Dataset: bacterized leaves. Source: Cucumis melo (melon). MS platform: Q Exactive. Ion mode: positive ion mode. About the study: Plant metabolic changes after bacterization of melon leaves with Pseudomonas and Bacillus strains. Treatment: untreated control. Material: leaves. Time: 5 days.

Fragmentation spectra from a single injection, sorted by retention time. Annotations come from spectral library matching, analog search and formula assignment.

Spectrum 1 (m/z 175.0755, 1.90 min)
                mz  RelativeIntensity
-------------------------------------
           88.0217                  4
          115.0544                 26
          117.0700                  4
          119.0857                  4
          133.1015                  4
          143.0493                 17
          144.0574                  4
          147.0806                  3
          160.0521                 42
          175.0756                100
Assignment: Ion formula C11H11O2+; adduct and structure open.
Peak assignments: 115.0544 = C9H7+; 117.0700 = C9H9+; 119.0857 = C9H11+; 143.0493 = C10H7O+; 144.0574 = C10H8O+•; 147.0806 = C10H11O+; 160.0521 = C10H8O2+•; 175.0756 = precursor

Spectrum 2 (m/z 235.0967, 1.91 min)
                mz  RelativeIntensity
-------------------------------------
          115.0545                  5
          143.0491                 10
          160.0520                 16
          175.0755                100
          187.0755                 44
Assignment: Ion formula C13H15O4+; adduct and structure open.
Peak assignments: 115.0545 = C9H7+; 143.0491 = C10H7O+; 160.0520 = C10H8O2+•; 175.0755 = C11H11O2+; 187.0755 = C12H11O2+
Ranked candidates for C13H16O5 [M+H-H2O]+: COc1cc(C2OCC3C(O)OCC23)ccc1O (in silico) (11%); none of these (89%)

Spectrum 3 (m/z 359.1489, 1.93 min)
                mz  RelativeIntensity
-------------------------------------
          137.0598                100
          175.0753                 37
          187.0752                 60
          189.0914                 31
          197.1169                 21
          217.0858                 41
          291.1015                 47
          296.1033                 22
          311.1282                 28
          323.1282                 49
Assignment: Level 3: C20H22O6 | [M+H]+ | pinoresinol or isomer | COc1cc(C2OCC3C(c4ccc(O)c(OC)c4)OCC23)ccc1O. (Furanoid lignans).
Peak assignments: 137.0598 = C8H9O2+; 175.0753 = C11H11O2+; 187.0752 = C12H11O2+; 189.0914 = C12H13O2+; 217.0858 = C13H13O3+; 291.1015 = C19H15O3+; 296.1033 = C18H16O4+•; 311.1282 = C19H19O4+; 323.1282 = C20H19O4+

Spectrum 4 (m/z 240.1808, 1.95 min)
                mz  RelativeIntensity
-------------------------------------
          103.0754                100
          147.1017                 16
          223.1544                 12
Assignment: [M+NH4]+ of C10H22O5: Tetraglyme, COCCOCCOCCOCCOC. Likely class: Organooxygen compounds.
Peak assignments: 103.0754 = C5H11O2+ from *CCOCCOC; 147.1017 = C7H15O3+ from *CCOCCOCCOC; 223.1544 = C10H23O5+
Ranked candidates for C10H22O5 [M+NH4]+: Tetraglyme, COCCOCCOCCOCCOC (97%); none of these (3%)

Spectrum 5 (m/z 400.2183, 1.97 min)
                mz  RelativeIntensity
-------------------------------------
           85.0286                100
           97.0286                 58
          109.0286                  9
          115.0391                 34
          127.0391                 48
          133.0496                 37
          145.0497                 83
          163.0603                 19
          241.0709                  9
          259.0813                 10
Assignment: Ion C16H34NO10+, likely [M+NH4]+ of C16H30O10; structure open. Likely class: Fatty Acyls.
Peak assignments: 85.0286 = C4H5O2+; 97.0286 = C5H5O2+; 109.0286 = C6H5O2+; 115.0391 = C5H7O3+; 127.0391 = C6H7O3+; 133.0496 = C5H9O4+; 145.0497 = C6H9O4+; 163.0603 = C6H11O5+
Ranked candidates for C16H30O10 [M+NH4]+: CC(C)CCOC1OC(COC2OCC(O)C(O)C2O)C(O)C(O)C1O (13%); CCCCCOC1OC(COC2OCC(O)C(O)C2O)C(O)C(O)C1O (in silico) (7%); none of these (80%)

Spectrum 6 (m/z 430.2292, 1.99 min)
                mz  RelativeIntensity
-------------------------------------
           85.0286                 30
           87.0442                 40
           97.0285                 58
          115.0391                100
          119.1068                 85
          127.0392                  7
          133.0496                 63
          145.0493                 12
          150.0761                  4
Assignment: Ion C17H36NO11+, likely [M+NH4]+ of C17H32O11; structure open. Likely class: Fatty Acyls.
Peak assignments: 85.0286 = C4H5O2+; 87.0442 = C4H7O2+; 97.0285 = C5H5O2+; 115.0391 = C5H7O3+; 119.1068 = C6H15O2+; 127.0392 = C6H7O3+; 133.0496 = C5H9O4+; 145.0493 = C6H9O4+; 150.0761 = C5H12NO4+

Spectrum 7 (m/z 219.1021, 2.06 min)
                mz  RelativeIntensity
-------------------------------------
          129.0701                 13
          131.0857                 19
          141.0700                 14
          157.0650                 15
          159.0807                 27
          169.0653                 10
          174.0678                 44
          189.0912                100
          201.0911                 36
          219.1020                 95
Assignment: Ion formula C13H15O3+; adduct and structure open.
Peak assignments: 129.0701 = C10H9+; 131.0857 = C10H11+; 141.0700 = C11H9+; 157.0650 = C11H9O+; 159.0807 = C11H11O+; 169.0653 = C12H9O+; 174.0678 = C11H10O2+•; 189.0912 = C12H13O2+; 201.0911 = C13H13O2+; 219.1020 = precursor

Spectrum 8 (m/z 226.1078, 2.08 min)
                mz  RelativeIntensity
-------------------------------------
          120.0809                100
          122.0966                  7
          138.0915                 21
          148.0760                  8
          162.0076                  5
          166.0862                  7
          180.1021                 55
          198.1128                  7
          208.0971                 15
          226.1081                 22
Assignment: Ion C11H16NO4+, likely [M+H]+ of C11H15NO4; structure open.
Peak assignments: 120.0809 = C8H10N+; 122.0966 = C8H12N+; 138.0915 = C8H12NO+; 148.0760 = C9H10NO+; 166.0862 = C9H12NO2+; 180.1021 = C10H14NO2+; 198.1128 = C10H16NO3+; 208.0971 = C11H14NO3+; 226.1081 = precursor

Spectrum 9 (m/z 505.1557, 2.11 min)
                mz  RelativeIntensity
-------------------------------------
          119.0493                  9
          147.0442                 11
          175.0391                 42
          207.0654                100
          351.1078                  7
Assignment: Ion formula C21H29O14+; adduct and structure open. Likely class: Fatty Acyls.
Peak assignments: 119.0493 = C8H7O+; 147.0442 = C9H7O2+; 175.0391 = C10H7O3+; 207.0654 = C11H11O4+; 351.1078 = C17H19O8+

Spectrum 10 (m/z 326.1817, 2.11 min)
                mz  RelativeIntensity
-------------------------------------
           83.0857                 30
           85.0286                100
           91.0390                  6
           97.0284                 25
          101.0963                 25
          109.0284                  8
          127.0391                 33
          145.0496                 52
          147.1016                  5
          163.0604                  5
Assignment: Ion C13H28NO8+, likely [M+NH4]+ of C13H24O8; structure open. Likely class: Fatty Acyls.
Peak assignments: 83.0857 = C6H11+; 85.0286 = C4H5O2+; 91.0390 = C3H7O3+; 97.0284 = C5H5O2+; 101.0963 = C6H13O+; 109.0284 = C6H5O2+; 127.0391 = C6H7O3+; 145.0496 = C6H9O4+; 147.1016 = C7H15O3+; 163.0604 = C6H11O5+

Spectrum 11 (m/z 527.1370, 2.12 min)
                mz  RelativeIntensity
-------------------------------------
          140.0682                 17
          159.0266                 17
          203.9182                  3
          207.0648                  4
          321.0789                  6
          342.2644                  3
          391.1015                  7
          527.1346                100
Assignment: Ion C21H28NaO14+, likely [M+Na]+ of C21H28O14; structure open. Likely class: Fatty Acyls. This ion alone may not settle the call.
Peak assignments: 159.0266 = C4H8NaO5+; 207.0648 = C11H11O4+; 321.0789 = C10H18NaO10+; 527.1346 = precursor

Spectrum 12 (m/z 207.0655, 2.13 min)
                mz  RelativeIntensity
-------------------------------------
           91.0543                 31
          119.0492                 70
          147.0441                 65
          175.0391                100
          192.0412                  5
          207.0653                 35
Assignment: Ion formula C11H11O4+; adduct and structure open. Likely class: Cinnamic acids and derivatives.
Peak assignments: 91.0543 = C7H7+; 119.0492 = C8H7O+; 147.0441 = C9H7O2+; 175.0391 = C10H7O3+; 207.0653 = precursor

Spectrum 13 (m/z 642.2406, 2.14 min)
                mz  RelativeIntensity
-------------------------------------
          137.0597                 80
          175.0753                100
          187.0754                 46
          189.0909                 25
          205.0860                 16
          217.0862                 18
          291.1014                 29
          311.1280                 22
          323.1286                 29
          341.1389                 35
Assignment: Ion C29H40NO15+, likely [M+NH4]+ of C29H36O15; structure open. Likely class: Lignan glycosides.
Peak assignments: 137.0597 = C8H9O2+; 175.0753 = C11H11O2+; 187.0754 = C12H11O2+; 189.0909 = C12H13O2+; 205.0860 = C12H13O3+; 217.0862 = C13H13O3+; 291.1014 = C19H15O3+; 311.1280 = C19H19O4+; 323.1286 = C20H19O4+; 341.1389 = C20H21O5+

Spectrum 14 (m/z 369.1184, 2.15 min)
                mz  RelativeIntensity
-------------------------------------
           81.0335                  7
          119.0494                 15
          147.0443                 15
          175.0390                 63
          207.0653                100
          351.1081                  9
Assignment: Ion formula C17H21O9+; adduct and structure open. Likely class: Cinnamic acids and derivatives.
Peak assignments: 81.0335 = C5H5O+; 119.0494 = C8H7O+; 147.0443 = C9H7O2+; 175.0390 = C10H7O3+; 207.0653 = C11H11O4+; 351.1081 = C17H19O8+

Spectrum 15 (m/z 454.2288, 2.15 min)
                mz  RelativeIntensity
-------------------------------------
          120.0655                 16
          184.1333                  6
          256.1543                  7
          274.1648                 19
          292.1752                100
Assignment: Ion formula C19H36NO11+; adduct and structure open. Likely class: Fatty Acyls.
Peak assignments: 120.0655 = C4H10NO3+; 184.1333 = C10H18NO2+; 256.1543 = C13H22NO4+; 274.1648 = C13H24NO5+; 292.1752 = C13H26NO6+

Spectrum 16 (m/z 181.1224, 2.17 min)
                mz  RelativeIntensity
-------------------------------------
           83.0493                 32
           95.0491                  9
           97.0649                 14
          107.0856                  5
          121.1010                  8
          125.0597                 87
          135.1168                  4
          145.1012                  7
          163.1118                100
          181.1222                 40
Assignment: Ion C11H17O2+, likely [M+H]+ of C11H16O2; structure open.
Peak assignments: 83.0493 = C5H7O+; 95.0491 = C6H7O+; 97.0649 = C6H9O+; 107.0856 = C8H11+; 121.1010 = C9H13+; 125.0597 = C7H9O2+; 135.1168 = C10H15+; 145.1012 = C11H13+; 163.1118 = C11H15O+; 181.1222 = precursor
Ranked candidates for C11H16O2 [M+H]+: 3-methyl-1-(7-oxabicyclo[2.2.1]heptan-2-yl)but-2-en-1-one, CC(C)=CC(=O)C1CC2CCC1O2 (6%); 2,2-dimethyl-5,6,7,8-tetrahydro-3H-chromen-4-one, CC1(C)CC(=O)C2=C(CCCC2)O1 (6%); CC(C)=CC(=O)CC1CCCC1=O (in silico) (3%); none of these (85%)

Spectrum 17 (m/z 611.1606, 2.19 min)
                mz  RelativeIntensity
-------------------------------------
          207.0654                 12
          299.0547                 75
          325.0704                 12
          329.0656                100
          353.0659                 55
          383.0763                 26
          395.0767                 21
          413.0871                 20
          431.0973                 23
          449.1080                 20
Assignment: Ion formula C27H31O16+; adduct and structure open. Likely class: Flavonoids.
Peak assignments: 207.0654 = C11H11O4+; 299.0547 = C16H11O6+; 325.0704 = C18H13O6+; 329.0656 = C17H13O7+; 353.0659 = C19H13O7+; 383.0763 = C20H15O8+; 413.0871 = C21H17O9+; 431.0973 = C21H19O10+; 449.1080 = C21H21O11+

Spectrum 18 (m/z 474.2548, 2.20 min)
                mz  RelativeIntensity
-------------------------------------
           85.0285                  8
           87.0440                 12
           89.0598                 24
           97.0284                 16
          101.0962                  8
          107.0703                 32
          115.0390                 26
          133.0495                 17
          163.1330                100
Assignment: Ion C19H40NO12+, likely [M+NH4]+ of C19H36O12; structure open. Likely class: Organooxygen compounds.
Peak assignments: 85.0285 = C4H5O2+; 87.0440 = C4H7O2+; 89.0598 = C4H9O2+; 97.0284 = C5H5O2+; 101.0962 = C6H13O+; 107.0703 = C4H11O3+; 115.0390 = C5H7O3+; 133.0495 = C5H9O4+; 163.1330 = C8H19O3+

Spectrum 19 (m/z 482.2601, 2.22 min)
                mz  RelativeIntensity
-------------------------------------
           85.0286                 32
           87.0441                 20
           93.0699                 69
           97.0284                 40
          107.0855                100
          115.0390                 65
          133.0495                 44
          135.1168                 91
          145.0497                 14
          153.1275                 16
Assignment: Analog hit: a known compound | CC1(C)C2CC=C(COC3OC(COC4OCC(O)(CO)C4O)C(O)C(O)C3O)C1C2 | [M+NH4]+ | delta +18.0106 | +H2O. Ion formula C21H40NO11+. The scaffold is a hypothesis.
Peak assignments: 85.0286 = C4H5O2+; 87.0441 = C4H7O2+; 93.0699 = C7H9+; 97.0284 = C5H5O2+; 107.0855 = C8H11+; 115.0390 = C5H7O3+; 133.0495 = C5H9O4+; 135.1168 = C10H15+; 145.0497 = C6H9O4+; 153.1275 = C10H17O+

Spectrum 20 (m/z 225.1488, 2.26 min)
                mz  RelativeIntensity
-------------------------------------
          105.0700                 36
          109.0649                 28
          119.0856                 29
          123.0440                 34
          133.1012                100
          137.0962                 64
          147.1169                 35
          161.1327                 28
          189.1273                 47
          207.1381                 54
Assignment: Ion formula C13H21O3+; adduct and structure open.
Peak assignments: 105.0700 = C8H9+; 109.0649 = C7H9O+; 119.0856 = C9H11+; 123.0440 = C7H7O2+; 133.1012 = C10H13+; 137.0962 = C9H13O+; 147.1169 = C11H15+; 161.1327 = C12H17+; 189.1273 = C13H17O+; 207.1381 = C13H19O2+
